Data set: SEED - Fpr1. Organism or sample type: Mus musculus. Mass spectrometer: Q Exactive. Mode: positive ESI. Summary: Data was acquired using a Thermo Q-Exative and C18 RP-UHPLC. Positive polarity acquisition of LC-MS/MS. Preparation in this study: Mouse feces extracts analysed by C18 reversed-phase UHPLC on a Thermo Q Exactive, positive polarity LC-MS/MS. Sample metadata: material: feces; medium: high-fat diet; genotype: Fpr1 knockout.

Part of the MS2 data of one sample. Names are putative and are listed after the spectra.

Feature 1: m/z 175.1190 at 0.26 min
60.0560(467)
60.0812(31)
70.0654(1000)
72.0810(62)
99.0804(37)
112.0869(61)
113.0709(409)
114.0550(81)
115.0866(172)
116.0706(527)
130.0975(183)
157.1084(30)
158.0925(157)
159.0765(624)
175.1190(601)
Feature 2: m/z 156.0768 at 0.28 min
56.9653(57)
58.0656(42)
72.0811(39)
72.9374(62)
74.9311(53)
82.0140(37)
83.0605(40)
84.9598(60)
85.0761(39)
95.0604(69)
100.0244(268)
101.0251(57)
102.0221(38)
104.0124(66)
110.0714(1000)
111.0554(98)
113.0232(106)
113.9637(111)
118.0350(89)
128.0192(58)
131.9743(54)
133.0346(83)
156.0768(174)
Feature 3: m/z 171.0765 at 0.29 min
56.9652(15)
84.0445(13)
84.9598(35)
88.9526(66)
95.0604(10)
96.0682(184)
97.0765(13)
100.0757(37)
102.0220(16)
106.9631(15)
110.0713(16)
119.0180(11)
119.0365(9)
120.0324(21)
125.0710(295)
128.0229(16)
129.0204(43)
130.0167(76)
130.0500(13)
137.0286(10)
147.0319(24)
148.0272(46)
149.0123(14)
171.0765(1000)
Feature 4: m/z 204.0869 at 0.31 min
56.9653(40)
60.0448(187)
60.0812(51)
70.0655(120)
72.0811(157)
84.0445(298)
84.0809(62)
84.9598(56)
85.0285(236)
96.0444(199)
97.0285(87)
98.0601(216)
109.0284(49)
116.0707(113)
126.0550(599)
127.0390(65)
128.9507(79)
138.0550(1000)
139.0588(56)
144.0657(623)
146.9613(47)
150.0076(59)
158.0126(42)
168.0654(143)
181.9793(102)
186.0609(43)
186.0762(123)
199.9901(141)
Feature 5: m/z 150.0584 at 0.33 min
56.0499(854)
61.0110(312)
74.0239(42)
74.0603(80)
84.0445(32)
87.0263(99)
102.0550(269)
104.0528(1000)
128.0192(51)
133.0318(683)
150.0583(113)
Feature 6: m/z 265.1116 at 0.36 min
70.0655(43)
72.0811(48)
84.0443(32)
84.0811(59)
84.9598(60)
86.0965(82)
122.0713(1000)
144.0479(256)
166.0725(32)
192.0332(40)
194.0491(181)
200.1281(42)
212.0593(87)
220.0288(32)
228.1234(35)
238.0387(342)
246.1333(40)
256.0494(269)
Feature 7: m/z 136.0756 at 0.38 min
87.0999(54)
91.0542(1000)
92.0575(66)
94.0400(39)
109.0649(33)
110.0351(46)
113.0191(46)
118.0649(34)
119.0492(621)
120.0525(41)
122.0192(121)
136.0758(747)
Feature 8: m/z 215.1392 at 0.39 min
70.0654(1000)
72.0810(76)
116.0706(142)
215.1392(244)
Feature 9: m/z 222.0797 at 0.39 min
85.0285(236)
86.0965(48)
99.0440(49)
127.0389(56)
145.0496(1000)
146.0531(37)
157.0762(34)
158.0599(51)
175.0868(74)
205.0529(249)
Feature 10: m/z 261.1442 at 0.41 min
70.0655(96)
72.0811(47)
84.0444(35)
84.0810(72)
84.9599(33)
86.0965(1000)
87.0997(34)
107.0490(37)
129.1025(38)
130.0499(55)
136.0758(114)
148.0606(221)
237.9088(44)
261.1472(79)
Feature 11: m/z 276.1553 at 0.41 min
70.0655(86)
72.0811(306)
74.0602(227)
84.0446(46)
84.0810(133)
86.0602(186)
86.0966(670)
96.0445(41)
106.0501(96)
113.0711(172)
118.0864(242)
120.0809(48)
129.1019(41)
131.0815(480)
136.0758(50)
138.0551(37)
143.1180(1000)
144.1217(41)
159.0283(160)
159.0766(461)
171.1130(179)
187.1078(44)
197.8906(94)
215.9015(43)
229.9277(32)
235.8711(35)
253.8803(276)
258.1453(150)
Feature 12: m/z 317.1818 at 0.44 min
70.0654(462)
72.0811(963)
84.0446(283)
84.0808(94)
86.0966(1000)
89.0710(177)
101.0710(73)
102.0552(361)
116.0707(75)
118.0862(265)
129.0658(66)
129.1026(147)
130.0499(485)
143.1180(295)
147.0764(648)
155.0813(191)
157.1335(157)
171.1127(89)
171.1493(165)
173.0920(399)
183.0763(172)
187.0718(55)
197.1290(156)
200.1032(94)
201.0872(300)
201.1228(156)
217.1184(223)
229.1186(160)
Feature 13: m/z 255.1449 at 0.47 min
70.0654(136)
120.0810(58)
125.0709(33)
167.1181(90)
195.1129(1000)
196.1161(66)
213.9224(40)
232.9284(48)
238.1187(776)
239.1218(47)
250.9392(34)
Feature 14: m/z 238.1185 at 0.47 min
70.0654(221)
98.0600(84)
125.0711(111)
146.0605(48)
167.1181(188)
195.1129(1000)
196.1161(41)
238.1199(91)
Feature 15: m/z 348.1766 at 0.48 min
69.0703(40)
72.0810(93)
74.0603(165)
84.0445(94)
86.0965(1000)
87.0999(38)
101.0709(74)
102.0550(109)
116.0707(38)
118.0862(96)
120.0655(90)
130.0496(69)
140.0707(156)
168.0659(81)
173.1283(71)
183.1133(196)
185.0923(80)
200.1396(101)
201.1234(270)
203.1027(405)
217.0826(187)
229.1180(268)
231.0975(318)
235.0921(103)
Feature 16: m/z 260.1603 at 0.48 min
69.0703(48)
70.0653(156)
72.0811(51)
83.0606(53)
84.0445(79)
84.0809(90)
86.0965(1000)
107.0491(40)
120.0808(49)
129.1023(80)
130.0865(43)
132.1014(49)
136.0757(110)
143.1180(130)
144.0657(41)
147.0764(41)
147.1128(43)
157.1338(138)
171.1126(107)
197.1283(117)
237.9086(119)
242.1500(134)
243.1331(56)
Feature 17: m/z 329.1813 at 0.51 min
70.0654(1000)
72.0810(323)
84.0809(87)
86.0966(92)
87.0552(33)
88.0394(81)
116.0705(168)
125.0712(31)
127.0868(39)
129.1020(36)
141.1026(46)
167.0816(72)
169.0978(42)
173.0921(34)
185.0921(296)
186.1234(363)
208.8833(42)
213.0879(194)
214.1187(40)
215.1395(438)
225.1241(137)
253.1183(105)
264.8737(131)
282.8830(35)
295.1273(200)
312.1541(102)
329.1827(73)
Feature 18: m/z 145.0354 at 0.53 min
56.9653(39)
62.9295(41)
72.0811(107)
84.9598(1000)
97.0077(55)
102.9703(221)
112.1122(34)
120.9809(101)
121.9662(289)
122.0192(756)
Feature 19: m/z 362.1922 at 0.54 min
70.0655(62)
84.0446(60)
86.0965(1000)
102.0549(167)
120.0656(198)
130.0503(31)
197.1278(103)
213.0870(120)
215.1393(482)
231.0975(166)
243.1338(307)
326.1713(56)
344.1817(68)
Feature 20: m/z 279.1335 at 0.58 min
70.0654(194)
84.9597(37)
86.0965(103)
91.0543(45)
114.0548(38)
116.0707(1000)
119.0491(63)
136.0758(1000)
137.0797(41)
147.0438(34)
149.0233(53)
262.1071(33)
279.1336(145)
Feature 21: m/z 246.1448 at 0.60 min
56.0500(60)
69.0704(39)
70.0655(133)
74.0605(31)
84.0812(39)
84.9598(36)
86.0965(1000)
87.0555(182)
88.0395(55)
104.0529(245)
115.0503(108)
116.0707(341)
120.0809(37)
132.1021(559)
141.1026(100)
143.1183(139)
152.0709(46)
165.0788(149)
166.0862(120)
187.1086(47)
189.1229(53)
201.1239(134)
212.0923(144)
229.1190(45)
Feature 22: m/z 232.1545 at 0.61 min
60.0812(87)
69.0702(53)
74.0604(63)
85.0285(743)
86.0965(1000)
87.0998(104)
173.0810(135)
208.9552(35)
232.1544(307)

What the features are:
1 (175.1190): C6H14N4O2, seen as [M+H]+; assigned to Arginine, NC(N)=NCCCC(N)C(=O)O. Likely class: Carboxylic acids and derivatives.
Candidates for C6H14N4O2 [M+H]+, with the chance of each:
Arginine, NC(N)=NCCCC(N)C(=O)O (93%)
other (7%)
Assigned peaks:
m/z 70.0654 C4H8N+
m/z 72.0810 C4H10N+
m/z 112.0869 C5H10N3+ (loss of CH5NO2)
m/z 113.0709 C5H9N2O+ (loss of CH6N2O)
m/z 114.0550 C5H8NO2+ (loss of CH7N3)
m/z 115.0866 C5H11N2O+ (loss of CH4N2O)
m/z 116.0706 C5H10NO2+ (*CCCC(N)C(=O)O)
m/z 130.0975 C5H12N3O+ (loss of CH3NO)
m/z 158.0925 C6H12N3O2+ (loss of NH3)
m/z 175.1190 C6H15N4O2+ precursor
2 (156.0768): Likely formula C6H9N3O2 ([M+H]+, ion C6H10N3O2+).
Candidates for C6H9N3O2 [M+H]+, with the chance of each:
histidine, NC(Cc1c[nH]cn1)C(=O)O (38%)
Cc1ncc(N)n1CC(=O)O (in silico) (4%)
3-Imidazolyl-alanine, NC(Cc1ncc[nH]1)C(=O)O (4%)
other (54%)
Assigned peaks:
m/z 58.0656 C3H8N+ (loss of C3H2N2O2)
m/z 83.0605 C4H7N2+ (loss of C2H3NO2)
m/z 95.0604 C5H7N2+ (loss of CH3NO2)
m/z 110.0714 C5H8N3+ (loss of CH2O2)
m/z 111.0554 C5H7N2O+ (loss of CH3NO)
m/z 156.0768 C6H10N3O2+ precursor
3 (171.0765): The ion is C7H11N2O3+. May be an in-source fragment.
Assigned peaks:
m/z 84.0445 C4H6NO+ (loss of C3H5NO2)
m/z 97.0765 C5H9N2+ (loss of C2H2O3)
m/z 100.0757 C5H10NO+ (loss of C2HNO2)
m/z 125.0710 C6H9N2O+ (loss of CH2O2)
m/z 130.0500 C5H8NO3+ (loss of C2H3N)
m/z 171.0765 C7H11N2O3+ precursor
4 (204.0869): The ion is C8H14NO5+. Likely class: Organooxygen compounds. May be an in-source fragment.
Assigned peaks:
m/z 60.0448 C2H6NO+
m/z 60.0812 C3H10N+
m/z 70.0655 C4H8N+
m/z 72.0811 C4H10N+
m/z 84.0445 C4H6NO+
m/z 84.0809 C5H10N+
m/z 85.0285 C4H5O2+
m/z 96.0444 C5H6NO+
m/z 97.0285 C5H5O2+
m/z 98.0601 C5H8NO+
m/z 109.0284 C6H5O2+ (loss of C2H9NO3)
m/z 116.0707 C5H10NO2+ (loss of C3H4O3)
m/z 126.0550 C6H8NO2+ (loss of C2H6O3)
m/z 127.0390 C6H7O3+ (loss of C2H7NO2)
m/z 138.0550 C7H8NO2+ (loss of CH6O3)
m/z 144.0657 C6H10NO3+ (loss of C2H4O2)
m/z 168.0654 C8H10NO3+ (loss of 2 H2O)
m/z 186.0762 C8H12NO4+ (loss of H2O)
5 (150.0584): [M+H]+, C5H11NO2S, CSCCC(N)C(=O)O, Methionine [level 2].
Assigned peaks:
m/z 56.0499 C3H6N+ (loss of C2H6O2S)
m/z 61.0110 C2H5S+ (loss of C3H7NO2)
m/z 74.0239 C2H4NO2+ (loss of C3H8S)
m/z 74.0603 C3H8NO+ (loss of C2H4OS)
m/z 84.0445 C4H6NO+ (loss of CH6OS)
m/z 87.0263 C4H7S+ (loss of CH5NO2)
m/z 102.0550 C4H8NO2+ (loss of CH4S)
m/z 104.0528 C4H10NS+ (loss of CH2O2)
m/z 133.0318 C5H9O2S+ (loss of NH3)
m/z 150.0583 C5H12NO2S+ precursor
6 (265.1116): The ion is C12H17N4OS+. Likely class: Diazines.
Assigned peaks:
m/z 70.0655 C4H8N+
m/z 72.0811 C4H10N+
m/z 84.0811 C5H10N+
m/z 86.0965 C5H12N+
m/z 122.0713 C6H8N3+
m/z 144.0479 C6H10NOS+
7 (136.0756): The ion is C8H10NO+.
Assigned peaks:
m/z 91.0542 C7H7+ (loss of CH3NO)
m/z 119.0492 C8H7O+ (loss of NH3)
m/z 136.0758 C8H10NO+ precursor
8 (215.1392): Likely formula C10H18N2O3 ([M+H]+, ion C10H19N2O3+).
Assigned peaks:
m/z 70.0654 C4H8N+
m/z 72.0810 C4H10N+
m/z 116.0706 C5H10NO2+ (loss of C5H9NO)
m/z 215.1392 C10H19N2O3+ precursor
9 (222.0797): The ion is C8H16NO4S+.
Assigned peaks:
m/z 85.0285 C4H5O2+
m/z 99.0440 C5H7O2+
m/z 127.0389 C6H7O3+ (loss of C2H9NOS)
m/z 145.0496 C6H9O4+ (loss of C2H7NS)
m/z 205.0529 C8H13O4S+ (loss of NH3)
10 (261.1442): Likely formula C11H20N2O5 ([M+H]+, ion C11H21N2O5+).
Candidates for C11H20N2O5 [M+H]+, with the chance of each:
Leu-Glu, CC(C)CC(N)C(=O)NC(CCC(=O)O)C(=O)O (20%)
other (80%)
Assigned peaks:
m/z 70.0655 C4H8N+
m/z 72.0811 C4H10N+
m/z 84.0810 C5H10N+
m/z 86.0965 C5H12N+
m/z 130.0499 C5H8NO3+
m/z 136.0758 C8H10NO+
m/z 148.0606 C5H10NO4+
m/z 261.1472 C11H21N2O5+ precursor
11 (276.1553): Likely formula C11H21N3O5 ([M+H]+, ion C11H22N3O5+).
Candidates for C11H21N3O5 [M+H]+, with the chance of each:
Gly-Thr-Val, CC(C)C(NC(=O)C(NC(=O)CN)C(C)O)C(=O)O (29%)
Ser-Ala-Val, CC(NC(=O)C(N)CO)C(=O)NC(C(=O)O)C(C)C (13%)
Ala-Ser-Val, CC(N)C(=O)NC(CO)C(=O)NC(C(=O)O)C(C)C (3%)
other (55%)
Assigned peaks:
m/z 70.0655 C4H8N+
m/z 72.0811 C4H10N+
m/z 74.0602 C3H8NO+
m/z 84.0446 C4H6NO+
m/z 84.0810 C5H10N+
m/z 86.0602 C4H8NO+
m/z 86.0966 C5H12N+
m/z 96.0445 C5H6NO+
m/z 106.0501 C3H8NO3+
m/z 113.0711 C5H9N2O+
m/z 118.0864 C5H12NO2+
m/z 120.0809 C8H10N+
m/z 129.1019 C6H13N2O+
m/z 131.0815 C5H11N2O2+
m/z 136.0758 C8H10NO+
m/z 143.1180 C7H15N2O+
m/z 159.0283 C6H7O5+
m/z 159.0766 C6H11N2O3+
m/z 171.1130 C8H15N2O2+
m/z 187.1078 C8H15N2O3+ (loss of C3H7NO2)
m/z 258.1453 C11H20N3O4+ (loss of H2O)
12 (317.1818): Likely formula C13H24N4O5 ([M+H]+, ion C13H25N4O5+).
Assigned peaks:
m/z 70.0654 C4H8N+
m/z 72.0811 C4H10N+
m/z 84.0446 C4H6NO+
m/z 84.0808 C5H10N+
m/z 86.0966 C5H12N+
m/z 89.0710 C3H9N2O+
m/z 101.0710 C4H9N2O+
m/z 102.0552 C4H8NO2+
m/z 116.0707 C5H10NO2+
m/z 118.0862 C5H12NO2+
m/z 129.0658 C5H9N2O2+
m/z 129.1026 C6H13N2O+
m/z 130.0499 C5H8NO3+
m/z 143.1180 C7H15N2O+
m/z 147.0764 C5H11N2O3+
m/z 155.0813 C7H11N2O2+
m/z 157.1335 C8H17N2O+
m/z 171.1127 C8H15N2O2+
m/z 171.1493 C9H19N2O+
m/z 173.0920 C7H13N2O3+
m/z 183.0763 C8H11N2O3+
m/z 187.0718 C7H11N2O4+
m/z 197.1290 C10H17N2O2+
m/z 200.1032 C8H14N3O3+
m/z 201.0872 C8H13N2O4+
m/z 201.1228 C9H17N2O3+
m/z 217.1184 C9H17N2O4+
m/z 229.1186 C10H17N2O4+ (loss of C3H8N2O)
13 (255.1449): Likely formula C11H18N4O3 ([M+H]+, ion C11H19N4O3+).
Candidates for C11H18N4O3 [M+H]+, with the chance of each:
NC(=O)NCCCC1NC(=O)C2CCCN2C1=O (in silico) (20%)
other (80%)
Assigned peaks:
m/z 70.0654 C4H8N+
m/z 120.0810 C8H10N+
m/z 167.1181 C9H15N2O+ (loss of C2H4N2O2)
m/z 195.1129 C10H15N2O2+ (loss of CH4N2O)
m/z 238.1187 C11H16N3O3+ (loss of NH3)
14 (238.1185): The ion is C11H16N3O3+.
Assigned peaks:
m/z 70.0654 C4H8N+
m/z 98.0600 C5H8NO+
m/z 125.0711 C6H9N2O+
m/z 146.0605 C9H8NO+ (loss of C2H8N2O2)
m/z 167.1181 C9H15N2O+ (loss of C2HNO2)
m/z 195.1129 C10H15N2O2+ (loss of HNCO)
m/z 238.1199 C11H16N3O3+ precursor
15 (348.1766): Likely formula C14H25N3O7 ([M+H]+, ion C14H26N3O7+).
Candidates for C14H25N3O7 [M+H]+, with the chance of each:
Leu-Ser-Glu, CC(C)CC(N)C(=O)NC(CO)C(=O)NC(CCC(=O)O)C(=O)O (14%)
other (86%)
Assigned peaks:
m/z 72.0810 C4H10N+
m/z 74.0603 C3H8NO+
m/z 84.0445 C4H6NO+
m/z 86.0965 C5H12N+
m/z 101.0709 C4H9N2O+
m/z 102.0550 C4H8NO2+
m/z 118.0862 C5H12NO2+
m/z 120.0655 C4H10NO3+
m/z 130.0496 C5H8NO3+
m/z 140.0707 C7H10NO2+
m/z 168.0659 C8H10NO3+
m/z 173.1283 C8H17N2O2+
m/z 183.1133 C9H15N2O2+
m/z 185.0923 C8H13N2O3+
m/z 200.1396 C9H18N3O2+
m/z 201.1234 C9H17N2O3+
m/z 203.1027 C8H15N2O4+
m/z 217.0826 C8H13N2O5+
m/z 229.1180 C10H17N2O4+
m/z 231.0975 C9H15N2O5+
m/z 235.0921 C8H15N2O6+
16 (260.1603): Likely formula C11H21N3O4 ([M+H]+, ion C11H22N3O4+).
Assigned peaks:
m/z 69.0703 C5H9+
m/z 70.0653 C4H8N+
m/z 72.0811 C4H10N+
m/z 83.0606 C4H7N2+
m/z 84.0445 C4H6NO+
m/z 84.0809 C5H10N+
m/z 86.0965 C5H12N+
m/z 107.0491 C7H7O+
m/z 120.0808 C8H10N+
m/z 129.1023 C6H13N2O+
m/z 130.0865 C6H12NO2+
m/z 132.1014 C6H14NO2+
m/z 136.0757 C8H10NO+
m/z 143.1180 C7H15N2O+
m/z 144.0657 C6H10NO3+
m/z 147.0764 C5H11N2O3+
m/z 147.1128 C6H15N2O2+
m/z 157.1338 C8H17N2O+
m/z 171.1126 C8H15N2O2+ (loss of C3H7NO2)
m/z 197.1283 C10H17N2O2+ (loss of CH5NO2)
m/z 242.1500 C11H20N3O3+ (loss of H2O)
m/z 243.1331 C11H19N2O4+ (loss of NH3)
17 (329.1813): Likely formula C14H24N4O5 ([M+H]+, ion C14H25N4O5+).
Candidates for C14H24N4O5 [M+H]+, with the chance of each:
Asn-Val-Pro, CC(C)C(NC(=O)C(N)CC(N)=O)C(=O)N1CCCC1C(=O)O (48%)
other (52%)
Assigned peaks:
m/z 70.0654 C4H8N+
m/z 72.0810 C4H10N+
m/z 84.0809 C5H10N+
m/z 86.0966 C5H12N+
m/z 88.0394 C3H6NO2+
m/z 116.0705 C5H10NO2+
m/z 141.1026 C7H13N2O+
m/z 167.0816 C8H11N2O2+
m/z 169.0978 C8H13N2O2+
m/z 185.0921 C8H13N2O3+
m/z 186.1234 C8H16N3O2+
m/z 213.0879 C9H13N2O4+
m/z 214.1187 C9H16N3O3+
m/z 215.1395 C10H19N2O3+
m/z 225.1241 C11H17N2O3+
m/z 253.1183 C12H17N2O4+ (loss of C2H8N2O)
m/z 329.1827 C14H25N4O5+ precursor
18 (145.0354): No annotation.
19 (362.1922): Likely formula C15H27N3O7 ([M+H]+, ion C15H28N3O7+).
Candidates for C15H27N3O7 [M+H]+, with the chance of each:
Ile-Glu-Thr, CCC(C)C(N)C(=O)NC(CCC(=O)O)C(=O)NC(C(=O)O)C(C)O (25%)
Leu-Glu-Thr, CC(C)CC(N)C(=O)NC(CCC(=O)O)C(=O)NC(C(=O)O)C(C)O (5%)
other (70%)
Assigned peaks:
m/z 70.0655 C4H8N+
m/z 84.0446 C4H6NO+
m/z 86.0965 C5H12N+
m/z 102.0549 C4H8NO2+
m/z 120.0656 C4H10NO3+
m/z 197.1278 C10H17N2O2+
m/z 213.0870 C9H13N2O4+
m/z 215.1393 C10H19N2O3+
m/z 231.0975 C9H15N2O5+
m/z 243.1338 C11H19N2O4+
m/z 326.1713 C15H24N3O5+ (loss of 2 H2O)
m/z 344.1817 C15H26N3O6+ (loss of H2O)
20 (279.1335): C14H18N2O4, seen as [M+H]+. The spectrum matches tyrosyl-proline, C1(C(=O)O)CCCN1C(=O)C(N)Cc1ccc(O)cc1 (MSI level 2).
Assigned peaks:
m/z 70.0654 C4H8N+ pyrrolinium (proline/pyrrolidine immonium)
m/z 86.0965 C5H12N+
m/z 91.0543 C7H7+ benzyl/tropylium
m/z 114.0548 C5H8NO2+ (*N1CCCC1C(=O)O)
m/z 116.0707 C5H10NO2+ (*N1CCCC1C(=O)O)
m/z 119.0491 C8H7O+
m/z 136.0758 C8H10NO+ tyrosine immonium
m/z 147.0438 C9H7O2+
m/z 149.0233 C8H5O3+
m/z 262.1071 C14H16NO4+ (loss of NH3)
m/z 279.1336 C14H19N2O4+ precursor
21 (246.1448): Likely formula C10H19N3O4 ([M+H]+, ion C10H20N3O4+).
Candidates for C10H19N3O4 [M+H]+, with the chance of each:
Gly-Gly-Ile, CCC(C)C(NC(=O)CNC(=O)CN)C(=O)O (11%)
Gly-Gly-Leu, CC(C)CC(NC(=O)CNC(=O)CN)C(=O)O (7%)
other (82%)
Assigned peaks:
m/z 56.0500 C3H6N+
m/z 70.0655 C4H8N+
m/z 86.0965 C5H12N+
m/z 87.0555 C3H7N2O+
m/z 88.0395 C3H6NO2+
m/z 115.0503 C4H7N2O2+
m/z 116.0707 C5H10NO2+
m/z 132.1021 C6H14NO2+
m/z 141.1026 C7H13N2O+
m/z 143.1183 C7H15N2O+
m/z 152.0709 C8H10NO2+ (loss of C2H10N2O2)
m/z 165.0788 C9H11NO2+•
m/z 166.0862 C9H12NO2+ (loss of CH8N2O2)
m/z 187.1086 C8H15N2O3+ (loss of C2H5NO)
m/z 189.1229 C8H17N2O3+ (loss of C2H3NO)
m/z 201.1239 C9H17N2O3+ (loss of CH3NO)
m/z 229.1190 C10H17N2O4+ (loss of NH3)
22 (232.1545): Level 3: CAR 4:0 | C11H21NO4 | [M+H]+. Branching and the place of the chain on the backbone are not determined.
Assigned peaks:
m/z 60.0812 C3H10N+
m/z 69.0702 C5H9+
m/z 74.0604 C3H8NO+
m/z 85.0285 C4H5O2+
m/z 86.0965 C5H12N+
m/z 173.0810 C8H13O4+ (loss of C3H9N)
m/z 232.1544 C11H22NO4+ precursor
